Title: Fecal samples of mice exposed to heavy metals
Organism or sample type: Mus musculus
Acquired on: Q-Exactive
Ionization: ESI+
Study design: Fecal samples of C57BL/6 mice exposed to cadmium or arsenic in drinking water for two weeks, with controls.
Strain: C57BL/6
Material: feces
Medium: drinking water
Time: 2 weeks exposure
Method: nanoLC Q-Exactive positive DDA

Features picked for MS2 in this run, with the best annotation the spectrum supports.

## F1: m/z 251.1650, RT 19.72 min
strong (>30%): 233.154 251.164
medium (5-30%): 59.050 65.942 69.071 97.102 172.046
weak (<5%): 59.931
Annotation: Ion formula C15H23O3+; adduct and structure open.
Peaks:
251.164 = C15H23O3+ precursor
233.154 = C15H21O2+ loss of H2O
97.102 = C7H13+
69.071 = C5H9+
59.050 = C3H7O+

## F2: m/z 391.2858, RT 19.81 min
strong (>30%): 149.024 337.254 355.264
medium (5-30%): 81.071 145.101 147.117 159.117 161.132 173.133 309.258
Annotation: Ion formula C24H39O4+; adduct and structure open. Likely class: Steroids and steroid derivatives.
Peaks:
355.264 = C24H35O2+ loss of 2 H2O
337.254 = C24H33O+ loss of 3 H2O
309.258 = C23H33+ loss of CH6O4
173.133 = C13H17+
161.132 = C12H17+
159.117 = C12H15+
149.024 = C8H5O3+
147.117 = C11H15+
145.101 = C11H13+
81.071 = C6H9+

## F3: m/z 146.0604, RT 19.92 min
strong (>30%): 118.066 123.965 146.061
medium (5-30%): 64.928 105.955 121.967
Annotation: Ion formula C9H8NO+; adduct and structure open. Likely class: Indoles and derivatives.
Peaks:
146.061 = C9H8NO+ precursor
118.066 = C8H8N+ loss of CO

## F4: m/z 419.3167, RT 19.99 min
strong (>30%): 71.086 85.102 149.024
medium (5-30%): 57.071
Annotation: Level 4: C26H42O4 | [M+H]+.
Peaks:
149.024 = C8H5O3+
85.102 = C6H13+
71.086 = C5H11+
57.071 = C4H9+
